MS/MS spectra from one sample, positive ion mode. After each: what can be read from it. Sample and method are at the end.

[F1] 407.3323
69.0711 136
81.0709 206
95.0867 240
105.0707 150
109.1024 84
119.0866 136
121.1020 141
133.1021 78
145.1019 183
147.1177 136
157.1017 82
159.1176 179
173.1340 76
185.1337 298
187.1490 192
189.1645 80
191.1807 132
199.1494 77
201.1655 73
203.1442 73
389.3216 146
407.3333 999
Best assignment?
The ion is C29H43O+. Retention time: 4.7 min.
Assigned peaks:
69.0711 C5H9+
81.0709 C6H9+
95.0867 C7H11+
105.0707 C8H9+
109.1024 C8H13+
119.0866 C9H11+
133.1021 C10H13+
145.1019 C11H13+
147.1177 C11H15+
157.1017 C12H13+
159.1176 C12H15+
173.1340 C13H17+
185.1337 C14H17+
187.1490 C14H19+
189.1645 C14H21+
191.1807 C14H23+
199.1494 C15H19+
201.1655 C15H21+
203.1442 C14H19O+
389.3216 C29H41+ (loss of H2O)
407.3333 C29H43O+ precursor

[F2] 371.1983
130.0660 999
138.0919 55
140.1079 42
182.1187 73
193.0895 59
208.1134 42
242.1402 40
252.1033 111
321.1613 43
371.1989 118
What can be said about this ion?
Ion C21H27N2O4+, likely [M+H]+ of C21H26N2O4; structure open. Retention time: 4.5 min.
Assigned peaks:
130.0660 C9H8N+
138.0919 C8H12NO+
140.1079 C8H14NO+
182.1187 C10H16NO2+
208.1134 C15H14N+
242.1402 C12H20NO4+
252.1033 C16H14NO2+
321.1613 C20H21N2O2+ (loss of CH6O2)
371.1989 C21H27N2O4+ precursor

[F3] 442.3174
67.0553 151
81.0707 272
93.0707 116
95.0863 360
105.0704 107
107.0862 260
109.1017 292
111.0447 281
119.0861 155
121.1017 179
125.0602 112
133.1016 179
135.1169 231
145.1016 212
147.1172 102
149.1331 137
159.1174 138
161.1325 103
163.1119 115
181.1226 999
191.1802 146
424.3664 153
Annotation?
Ion C24H44NO6+, likely [M+NH4]+ of C24H40O6; structure open. Likely class: Prenol lipids. Retention time: 5.0 min.
Assigned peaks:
67.0553 C5H7+
81.0707 C6H9+
93.0707 C7H9+
95.0863 C7H11+
105.0704 C8H9+
107.0862 C8H11+
109.1017 C8H13+
111.0447 C6H7O2+
119.0861 C9H11+
125.0602 C7H9O2+
133.1016 C10H13+
135.1169 C10H15+
145.1016 C11H13+
147.1172 C11H15+
149.1331 C11H17+
159.1174 C12H15+
161.1325 C12H17+
163.1119 C11H15O+
181.1226 C11H17O2+
191.1802 C14H23+

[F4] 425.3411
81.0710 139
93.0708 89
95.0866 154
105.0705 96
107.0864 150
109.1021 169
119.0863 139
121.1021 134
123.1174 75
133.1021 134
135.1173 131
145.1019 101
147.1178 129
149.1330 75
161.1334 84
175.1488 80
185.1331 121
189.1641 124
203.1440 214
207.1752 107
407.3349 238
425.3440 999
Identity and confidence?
Level 3: related to the [M+H-H2O]+ ion of 24-oxocholesterol (LMST01010133), CC(C)C(=O)CCC(C)C1CCC2C3CC=C4CC(O)CCC4(C)C3CCC12C, with +C2H2O (+42.0106 Da). That gives C29H45O2+. The formula is firmer than the structure. Retention time: 4.7 min.
Assigned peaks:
81.0710 C6H9+
93.0708 C7H9+
95.0866 C7H11+
105.0705 C8H9+
107.0864 C8H11+
109.1021 C8H13+
119.0863 C9H11+
123.1174 C9H15+
133.1021 C10H13+
135.1173 C10H15+
145.1019 C11H13+
147.1178 C11H15+
149.1330 C11H17+
161.1334 C12H17+
175.1488 C13H19+
185.1331 C14H17+
189.1641 C14H21+
203.1440 C14H19O+
407.3349 C29H43O+ (loss of H2O)
425.3440 C29H45O2+ precursor

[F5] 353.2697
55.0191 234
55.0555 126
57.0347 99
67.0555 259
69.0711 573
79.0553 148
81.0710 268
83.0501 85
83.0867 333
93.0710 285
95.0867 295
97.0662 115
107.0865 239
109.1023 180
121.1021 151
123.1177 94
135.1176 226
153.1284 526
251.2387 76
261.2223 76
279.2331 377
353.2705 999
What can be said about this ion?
The ion is C21H37O4+. Retention time: 4.8 min.
Assigned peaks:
55.0191 C3H3O+
55.0555 C4H7+
57.0347 C3H5O+
67.0555 C5H7+
69.0711 C5H9+
79.0553 C6H7+
81.0710 C6H9+
83.0501 C5H7O+
83.0867 C6H11+
93.0710 C7H9+
95.0867 C7H11+
97.0662 C6H9O+
107.0865 C8H11+
109.1023 C8H13+
123.1177 C9H15+
135.1176 C10H15+
153.1284 C10H17O+
251.2387 C17H31O+
261.2223 C18H29O+ (loss of C3H8O3)
279.2331 C18H31O2+ (loss of C3H6O2)
353.2705 C21H37O4+ precursor

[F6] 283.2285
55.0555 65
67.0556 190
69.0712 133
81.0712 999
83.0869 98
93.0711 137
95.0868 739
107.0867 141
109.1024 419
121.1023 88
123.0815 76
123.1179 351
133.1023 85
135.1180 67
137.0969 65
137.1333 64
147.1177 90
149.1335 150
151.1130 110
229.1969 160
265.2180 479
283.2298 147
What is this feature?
The ion is C17H31O3+. Retention time: 4.5 min.
Assigned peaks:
55.0555 C4H7+
67.0556 C5H7+
69.0712 C5H9+
81.0712 C6H9+
83.0869 C6H11+
93.0711 C7H9+
95.0868 C7H11+
107.0867 C8H11+
109.1024 C8H13+
123.0815 C8H11O+
123.1179 C9H15+
133.1023 C10H13+
135.1180 C10H15+
137.0969 C9H13O+
137.1333 C10H17+
147.1177 C11H15+
149.1335 C11H17+
151.1130 C10H15O+
229.1969 C17H25+ (loss of 3 H2O)
265.2180 C17H29O2+ (loss of H2O)
283.2298 C17H31O3+ precursor

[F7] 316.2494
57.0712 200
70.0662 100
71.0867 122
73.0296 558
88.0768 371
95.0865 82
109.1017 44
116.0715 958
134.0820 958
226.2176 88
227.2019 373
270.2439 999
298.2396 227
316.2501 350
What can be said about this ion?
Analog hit: Lauryl diethanolamide | CCCCCCCCCCCC(=O)N(CCO)CCO | [M+H]+ | delta +27.9949 | +CO. Formula C17H33NO4, [M+H]+. The formula is firmer than the structure. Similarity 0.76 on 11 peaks. Retention time: 4.5 min.
Assigned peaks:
57.0712 C4H9+
70.0662 C4H8N+
71.0867 C5H11+
73.0296 C3H5O2+
88.0768 C4H10NO+
95.0865 C7H11+
109.1017 C8H13+
116.0715 C5H10NO2+
134.0820 C5H12NO3+
226.2176 C14H28NO+ (loss of C3H6O3)
227.2019 C14H27O2+ (loss of C3H7NO2)
270.2439 C16H32NO2+ (loss of CH2O2)
298.2396 C17H32NO3+ (loss of H2O)
316.2501 C17H34NO4+ precursor

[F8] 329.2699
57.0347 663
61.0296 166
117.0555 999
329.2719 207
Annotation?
Ion formula probably C19H37O4+. Retention time: 4.6 min.
Assigned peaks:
57.0347 C3H5O+
61.0296 C2H5O2+
117.0555 C5H9O3+
329.2719 C19H37O4+ precursor

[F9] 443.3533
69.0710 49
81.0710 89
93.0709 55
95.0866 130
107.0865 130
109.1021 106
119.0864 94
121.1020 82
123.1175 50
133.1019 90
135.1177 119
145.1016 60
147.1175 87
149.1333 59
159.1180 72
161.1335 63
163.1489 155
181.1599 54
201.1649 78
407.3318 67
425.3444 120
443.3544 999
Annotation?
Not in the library, but it fragments like 22-Hydoxy-2-hopen-1-one (CC(C)(O)C1CCC2(C)C1CCC1(C)C2CCC2C3(C)C(=O)C=CC(C)(C)C3CCC21C) offset by +1.9793 = +O -CH2. Ion C29H47O3+, neutral C29H46O3. The scaffold is a hypothesis. Retention time: 5.0 min.
Assigned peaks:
69.0710 C5H9+
81.0710 C6H9+
93.0709 C7H9+
95.0866 C7H11+
107.0865 C8H11+
109.1021 C8H13+
119.0864 C9H11+
123.1175 C9H15+
133.1019 C10H13+
135.1177 C10H15+
145.1016 C11H13+
147.1175 C11H15+
149.1333 C11H17+
159.1180 C12H15+
161.1335 C12H17+
163.1489 C12H19+
201.1649 C15H21+
407.3318 C29H43O+ (loss of 2 H2O)
425.3444 C29H45O2+ (loss of H2O)
443.3544 C29H47O3+ precursor

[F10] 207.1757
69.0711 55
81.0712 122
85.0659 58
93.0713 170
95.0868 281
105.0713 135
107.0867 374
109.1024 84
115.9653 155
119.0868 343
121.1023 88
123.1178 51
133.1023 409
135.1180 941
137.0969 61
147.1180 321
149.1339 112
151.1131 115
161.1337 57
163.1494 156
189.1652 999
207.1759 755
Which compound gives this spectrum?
Level 3: related to the [M+H-2H2O]+ ion of 12-Hydroxy lauric acid, O=C(O)CCCCCCCCCCCO, with +C2H2 (+26.0157 Da). Ion formula C14H23O+. Likely change: C2H2 more (two carbons and a double bond). The link is tentative. Retention time: 4.4 min.
Assigned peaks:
69.0711 C5H9+
81.0712 C6H9+
85.0659 C5H9O+
93.0713 C7H9+
95.0868 C7H11+
105.0713 C8H9+
107.0867 C8H11+
109.1024 C8H13+ (loss of C6H10O)
119.0868 C9H11+ (loss of C5H12O)
123.1178 C9H15+ (loss of C5H8O)
133.1023 C10H13+ (loss of C4H10O)
135.1180 C10H15+ (loss of C4H8O)
137.0969 C9H13O+ (loss of C5H10)
147.1180 C11H15+ (loss of C3H8O)
149.1339 C11H17+ (loss of C3H6O)
151.1131 C10H15O+ (loss of C4H8)
161.1337 C12H17+ (loss of C2H6O)
163.1494 C12H19+ (loss of C2H4O)
189.1652 C14H21+ (loss of H2O)
207.1759 C14H23O+ precursor

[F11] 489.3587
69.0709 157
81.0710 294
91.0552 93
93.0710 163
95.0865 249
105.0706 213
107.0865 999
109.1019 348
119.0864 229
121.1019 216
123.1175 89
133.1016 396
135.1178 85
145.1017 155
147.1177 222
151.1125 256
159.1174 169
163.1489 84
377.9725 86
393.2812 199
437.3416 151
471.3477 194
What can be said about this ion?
The ion is C30H49O5+. Likely class: Prenol lipids. Retention time: 4.8 min.
Assigned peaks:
69.0709 C5H9+
81.0710 C6H9+
91.0552 C7H7+
93.0710 C7H9+
95.0865 C7H11+
105.0706 C8H9+
107.0865 C8H11+
109.1019 C8H13+
119.0864 C9H11+
123.1175 C9H15+
133.1016 C10H13+
135.1178 C10H15+
145.1017 C11H13+
147.1177 C11H15+
151.1125 C10H15O+
159.1174 C12H15+
163.1489 C12H19+
393.2812 C27H37O2+ (loss of C3H12O3)
471.3477 C30H47O4+ (loss of H2O)

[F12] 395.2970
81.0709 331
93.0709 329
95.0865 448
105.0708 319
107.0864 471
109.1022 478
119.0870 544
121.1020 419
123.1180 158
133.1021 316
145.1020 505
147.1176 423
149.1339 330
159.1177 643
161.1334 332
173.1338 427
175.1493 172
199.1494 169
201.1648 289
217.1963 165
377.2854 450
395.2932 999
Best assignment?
Ion C27H39O2+, likely [M+H-2H2O]+ of C27H42O4; structure open. Likely class: Steroids and steroid derivatives. Retention time: 4.9 min.
Assigned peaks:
81.0709 C6H9+
93.0709 C7H9+
95.0865 C7H11+
105.0708 C8H9+
107.0864 C8H11+
109.1022 C8H13+
119.0870 C9H11+
123.1180 C9H15+
133.1021 C10H13+
145.1020 C11H13+
147.1176 C11H15+
149.1339 C11H17+
159.1177 C12H15+
161.1334 C12H17+
173.1338 C13H17+
175.1493 C13H19+
199.1494 C15H19+
201.1648 C15H21+
217.1963 C16H25+
377.2854 C27H37O+ (loss of H2O)
395.2932 C27H39O2+ precursor

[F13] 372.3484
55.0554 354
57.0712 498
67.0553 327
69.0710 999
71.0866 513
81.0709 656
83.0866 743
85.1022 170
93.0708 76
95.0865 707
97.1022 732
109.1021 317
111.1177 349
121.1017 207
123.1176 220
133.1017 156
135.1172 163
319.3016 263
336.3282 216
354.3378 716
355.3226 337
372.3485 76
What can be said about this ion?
The ion is C22H46NO3+. Retention time: 4.9 min.
Assigned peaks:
55.0554 C4H7+
57.0712 C4H9+
67.0553 C5H7+
69.0710 C5H9+
71.0866 C5H11+
81.0709 C6H9+
83.0866 C6H11+
85.1022 C6H13+
93.0708 C7H9+
95.0865 C7H11+
97.1022 C7H13+
109.1021 C8H13+
111.1177 C8H15+
123.1176 C9H15+
133.1017 C10H13+
135.1172 C10H15+
319.3016 C22H39O+ (loss of 2 H2O + NH3)
336.3282 C22H42NO+ (loss of 2 H2O)
354.3378 C22H44NO2+ (loss of H2O)
355.3226 C22H43O3+ (loss of NH3)
372.3485 C22H46NO3+ precursor

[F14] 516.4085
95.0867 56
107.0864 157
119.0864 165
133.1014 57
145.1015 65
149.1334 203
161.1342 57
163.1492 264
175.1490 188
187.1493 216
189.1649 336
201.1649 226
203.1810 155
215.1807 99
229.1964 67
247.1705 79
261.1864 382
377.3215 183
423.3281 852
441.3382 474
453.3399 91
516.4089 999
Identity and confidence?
The ion is C32H54NO4+. Retention time: 5.0 min.
Assigned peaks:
95.0867 C7H11+
107.0864 C8H11+
119.0864 C9H11+
133.1014 C10H13+
145.1015 C11H13+
149.1334 C11H17+
161.1342 C12H17+
163.1492 C12H19+
175.1490 C13H19+
187.1493 C14H19+
189.1649 C14H21+
201.1649 C15H21+
203.1810 C15H23+
215.1807 C16H23+
229.1964 C17H25+
247.1705 C16H23O2+
261.1864 C17H25O2+
423.3281 C29H43O2+ (loss of C3H11NO2)
441.3382 C29H45O3+ (loss of C3H9NO)
453.3399 C30H45O3+ (loss of C2H9NO)
516.4089 C32H54NO4+ precursor

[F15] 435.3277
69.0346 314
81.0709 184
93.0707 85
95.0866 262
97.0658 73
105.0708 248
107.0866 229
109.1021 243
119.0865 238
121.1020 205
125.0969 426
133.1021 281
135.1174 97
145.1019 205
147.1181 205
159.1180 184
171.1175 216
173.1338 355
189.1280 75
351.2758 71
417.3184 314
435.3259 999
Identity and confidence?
Ion formula probably C30H43O2+. Retention time: 4.8 min.
Assigned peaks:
69.0346 C4H5O+
81.0709 C6H9+
93.0707 C7H9+
95.0866 C7H11+
97.0658 C6H9O+
105.0708 C8H9+
107.0866 C8H11+
109.1021 C8H13+
119.0865 C9H11+
125.0969 C8H13O+
133.1021 C10H13+
135.1174 C10H15+
145.1019 C11H13+
147.1181 C11H15+
159.1180 C12H15+
171.1175 C13H15+
173.1338 C13H17+
189.1280 C13H17O+
417.3184 C30H41O+ (loss of H2O)
435.3259 C30H43O2+ precursor

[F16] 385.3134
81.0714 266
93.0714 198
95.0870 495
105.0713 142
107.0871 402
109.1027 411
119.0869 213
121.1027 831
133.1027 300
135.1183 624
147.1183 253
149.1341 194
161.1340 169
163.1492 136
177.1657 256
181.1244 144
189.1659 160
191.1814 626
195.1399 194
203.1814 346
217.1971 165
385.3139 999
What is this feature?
The ion is C26H41O2+. Likely class: Steroids and steroid derivatives. Retention time: 4.9 min.
Assigned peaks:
81.0714 C6H9+
93.0714 C7H9+
95.0870 C7H11+
105.0713 C8H9+
107.0871 C8H11+
109.1027 C8H13+
119.0869 C9H11+
133.1027 C10H13+
135.1183 C10H15+
147.1183 C11H15+
149.1341 C11H17+
161.1340 C12H17+
163.1492 C12H19+
177.1657 C13H21+
181.1244 C11H17O2+
189.1659 C14H21+
191.1814 C14H23+
195.1399 C12H19O2+
203.1814 C15H23+
217.1971 C16H25+
385.3139 C26H41O2+ precursor

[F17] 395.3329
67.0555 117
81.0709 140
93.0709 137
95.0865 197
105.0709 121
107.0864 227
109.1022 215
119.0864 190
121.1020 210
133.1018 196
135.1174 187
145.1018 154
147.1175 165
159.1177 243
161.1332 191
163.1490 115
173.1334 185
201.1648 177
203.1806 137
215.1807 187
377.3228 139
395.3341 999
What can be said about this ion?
The ion is C28H43O+. Retention time: 4.8 min.
Assigned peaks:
67.0555 C5H7+
81.0709 C6H9+
93.0709 C7H9+
95.0865 C7H11+
105.0709 C8H9+
107.0864 C8H11+
109.1022 C8H13+
119.0864 C9H11+
133.1018 C10H13+
135.1174 C10H15+
145.1018 C11H13+
147.1175 C11H15+
159.1177 C12H15+
161.1332 C12H17+
163.1490 C12H19+
173.1334 C13H17+
201.1648 C15H21+
203.1806 C15H23+
215.1807 C16H23+
377.3228 C28H41+ (loss of H2O)
395.3341 C28H43O+ precursor

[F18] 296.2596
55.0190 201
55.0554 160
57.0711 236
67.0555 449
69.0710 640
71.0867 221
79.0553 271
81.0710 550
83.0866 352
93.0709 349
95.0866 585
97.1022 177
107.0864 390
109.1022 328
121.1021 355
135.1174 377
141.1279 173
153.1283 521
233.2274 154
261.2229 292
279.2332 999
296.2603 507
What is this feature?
The ion is C18H34NO2+. Retention time: 4.6 min.
Assigned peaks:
55.0190 C3H3O+
55.0554 C4H7+
57.0711 C4H9+
67.0555 C5H7+
69.0710 C5H9+
71.0867 C5H11+
79.0553 C6H7+
81.0710 C6H9+
83.0866 C6H11+
93.0709 C7H9+
95.0866 C7H11+
97.1022 C7H13+
107.0864 C8H11+
109.1022 C8H13+
135.1174 C10H15+
141.1279 C9H17O+
153.1283 C10H17O+
233.2274 C17H29+ (loss of CH5NO2)
261.2229 C18H29O+ (loss of H2O + NH3)
279.2332 C18H31O2+ (loss of NH3)
296.2603 C18H34NO2+ precursor

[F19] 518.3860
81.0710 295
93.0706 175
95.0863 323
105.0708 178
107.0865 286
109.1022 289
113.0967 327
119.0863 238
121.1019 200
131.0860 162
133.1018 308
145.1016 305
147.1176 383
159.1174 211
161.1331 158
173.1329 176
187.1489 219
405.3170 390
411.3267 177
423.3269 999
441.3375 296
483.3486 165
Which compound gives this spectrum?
Ion C31H52NO5+, likely [M+NH4]+ of C31H48O5; structure open. Retention time: 4.9 min.
Assigned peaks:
81.0710 C6H9+
93.0706 C7H9+
95.0863 C7H11+
105.0708 C8H9+
107.0865 C8H11+
109.1022 C8H13+
113.0967 C7H13O+
119.0863 C9H11+
131.0860 C10H11+
133.1018 C10H13+
145.1016 C11H13+
147.1176 C11H15+
159.1174 C12H15+
161.1331 C12H17+
173.1329 C13H17+
187.1489 C14H19+
405.3170 C29H41O+
411.3267 C28H43O2+
423.3269 C29H43O2+ (loss of C2H9NO3)
441.3375 C29H45O3+ (loss of C2H7NO2)
483.3486 C31H47O4+ (loss of H2O + NH3)

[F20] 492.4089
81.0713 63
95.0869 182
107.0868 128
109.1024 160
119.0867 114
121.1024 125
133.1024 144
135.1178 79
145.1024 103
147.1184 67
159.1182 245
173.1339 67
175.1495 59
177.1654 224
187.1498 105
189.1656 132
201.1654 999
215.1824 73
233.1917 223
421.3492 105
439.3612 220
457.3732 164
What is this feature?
Ion C30H54NO4+, likely [M+NH4]+ of C30H50O4; structure open. Likely class: Prenol lipids. Retention time: 4.6 min.
Chance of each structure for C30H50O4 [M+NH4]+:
Soyasapogenol A, CC1(C)CC2C3=CCC4C5(C)CCC(O)C(C)(CO)C5CCC4(C)C3(C)CCC2(C)C(O)C1O: 0.18
CC1(C)CC2C3=CCC4C5(C)CC(O)C(O)C(C)(C)C5CCC4(C)C3(C)C(O)CC2(C)CC1O: 0.03
not listed: 0.79
Assigned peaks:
81.0713 C6H9+
95.0869 C7H11+
107.0868 C8H11+
109.1024 C8H13+
119.0867 C9H11+
133.1024 C10H13+
135.1178 C10H15+
145.1024 C11H13+
147.1184 C11H15+
159.1182 C12H15+
173.1339 C13H17+
175.1495 C13H19+
177.1654 C13H21+
187.1498 C14H19+
189.1656 C14H21+
201.1654 C15H21+
233.1917 C16H25O+
421.3492 C30H45O+ (loss of H9NO3)
439.3612 C30H47O2+ (loss of 2 H2O + NH3)

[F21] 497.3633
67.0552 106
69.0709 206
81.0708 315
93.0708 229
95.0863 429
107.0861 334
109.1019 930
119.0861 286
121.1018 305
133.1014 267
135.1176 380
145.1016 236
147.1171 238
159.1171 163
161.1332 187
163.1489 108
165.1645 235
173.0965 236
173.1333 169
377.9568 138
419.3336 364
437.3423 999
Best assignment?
The ion is C32H49O4+. Likely class: Prenol lipids. Retention time: 4.7 min.
Assigned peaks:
67.0552 C5H7+
69.0709 C5H9+
81.0708 C6H9+
93.0708 C7H9+
95.0863 C7H11+
107.0861 C8H11+
109.1019 C8H13+
119.0861 C9H11+
133.1014 C10H13+
135.1176 C10H15+
145.1016 C11H13+
147.1171 C11H15+
159.1171 C12H15+
161.1332 C12H17+
163.1489 C12H19+
165.1645 C12H21+
173.0965 C12H13O+
173.1333 C13H17+
419.3336 C30H43O+ (loss of C2H6O3)
437.3423 C30H45O2+ (loss of C2H4O2)

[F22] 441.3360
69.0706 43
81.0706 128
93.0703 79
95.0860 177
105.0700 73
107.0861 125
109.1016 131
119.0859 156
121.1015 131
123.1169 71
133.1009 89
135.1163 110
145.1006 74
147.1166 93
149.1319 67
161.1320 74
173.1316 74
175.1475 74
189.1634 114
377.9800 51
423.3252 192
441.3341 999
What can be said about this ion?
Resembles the [M+H]+ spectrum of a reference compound (CC(=CCCC(C)C1CCC2(C)C3=CCC4C(C)(C)C(=O)CCC4(C)C3CCC12C)C(=O)O, m/z 455.3520); the precursor differs by -CH2. So [M+H]+ of C29H44O3. Probably one CH2 fewer (demethylated form or lower homolog); the site is not known. The link is tentative. Retention time: 4.7 min.
Assigned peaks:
69.0706 C5H9+
81.0706 C6H9+
93.0703 C7H9+
95.0860 C7H11+
105.0700 C8H9+
107.0861 C8H11+
109.1016 C8H13+
119.0859 C9H11+
123.1169 C9H15+
133.1009 C10H13+
135.1163 C10H15+
147.1166 C11H15+
161.1320 C12H17+
189.1634 C14H21+
423.3252 C29H43O2+ (loss of H2O)
441.3341 C29H45O3+ precursor

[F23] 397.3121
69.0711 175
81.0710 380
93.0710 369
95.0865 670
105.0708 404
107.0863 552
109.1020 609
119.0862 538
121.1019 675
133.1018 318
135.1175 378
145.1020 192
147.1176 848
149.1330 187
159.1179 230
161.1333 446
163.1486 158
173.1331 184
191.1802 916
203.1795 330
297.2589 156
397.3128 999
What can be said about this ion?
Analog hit: Trametenolic acid | CC(C)=CCCC(C(=O)O)C1CCC2(C)C3=C(CCC12C)C1(C)CCC(O)C(C)(C)C1CC3 | [M+H-H2O]+ | delta -42.0470 | -C3H6. Ion formula C27H41O2+. Retention time: 5.1 min.
Assigned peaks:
69.0711 C5H9+
81.0710 C6H9+
93.0710 C7H9+
95.0865 C7H11+
105.0708 C8H9+
107.0863 C8H11+
109.1020 C8H13+
119.0862 C9H11+
133.1018 C10H13+
135.1175 C10H15+
145.1020 C11H13+
147.1176 C11H15+
149.1330 C11H17+
159.1179 C12H15+
161.1333 C12H17+
173.1331 C13H17+
191.1802 C14H23+
203.1795 C15H23+
297.2589 C22H33+
397.3128 C27H41O2+ precursor

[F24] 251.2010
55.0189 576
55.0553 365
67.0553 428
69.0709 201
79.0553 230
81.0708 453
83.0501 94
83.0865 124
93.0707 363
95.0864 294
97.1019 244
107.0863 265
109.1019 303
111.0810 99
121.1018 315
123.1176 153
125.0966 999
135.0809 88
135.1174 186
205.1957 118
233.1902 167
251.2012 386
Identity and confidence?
The ion is C16H27O2+. Retention time: 4.4 min.
Assigned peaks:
55.0189 C3H3O+
55.0553 C4H7+
67.0553 C5H7+
69.0709 C5H9+
79.0553 C6H7+
81.0708 C6H9+
83.0501 C5H7O+
83.0865 C6H11+
93.0707 C7H9+
95.0864 C7H11+
97.1019 C7H13+
107.0863 C8H11+
109.1019 C8H13+
111.0810 C7H11O+
123.1176 C9H15+
125.0966 C8H13O+
135.0809 C9H11O+
135.1174 C10H15+
205.1957 C15H25+ (loss of CH2O2)
233.1902 C16H25O+ (loss of H2O)
251.2012 C16H27O2+ precursor

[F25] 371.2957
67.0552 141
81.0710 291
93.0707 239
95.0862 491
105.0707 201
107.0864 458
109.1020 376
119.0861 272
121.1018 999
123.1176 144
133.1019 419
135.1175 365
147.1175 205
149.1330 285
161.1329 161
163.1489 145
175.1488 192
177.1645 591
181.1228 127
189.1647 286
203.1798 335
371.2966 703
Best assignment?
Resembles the [M+H-2H2O]+ spectrum of Obeticholic acid (CCC1C(O)C2C3CCC(C(C)CCC(=O)O)C3(C)CCC2C2(C)CCC(O)CC12, m/z 385.3101); the precursor differs by -CH2. That gives C25H39O2+. The scaffold is a hypothesis. Retention time: 4.7 min.
Assigned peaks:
67.0552 C5H7+
81.0710 C6H9+
93.0707 C7H9+
95.0862 C7H11+
105.0707 C8H9+
107.0864 C8H11+
109.1020 C8H13+
119.0861 C9H11+
123.1176 C9H15+
133.1019 C10H13+
135.1175 C10H15+
147.1175 C11H15+
149.1330 C11H17+
161.1329 C12H17+
163.1489 C12H19+
175.1488 C13H19+
177.1645 C13H21+
181.1228 C11H17O2+
189.1647 C14H21+
203.1798 C15H23+
371.2966 C25H39O2+ precursor

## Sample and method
Sample origin: Tabernaemontana coffeoides
Mass spectrometer: Q Exactive
Study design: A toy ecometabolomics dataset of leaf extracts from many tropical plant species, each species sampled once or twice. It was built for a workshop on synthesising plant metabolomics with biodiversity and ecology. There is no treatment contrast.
Sample metadata: extract: ethyl acetate (100%); method: Q Exactive, reverse phase C18, ESI positive; material: leaves
Title: sdiv ecometabolomics toydataset
Keywords: ecometabolomics
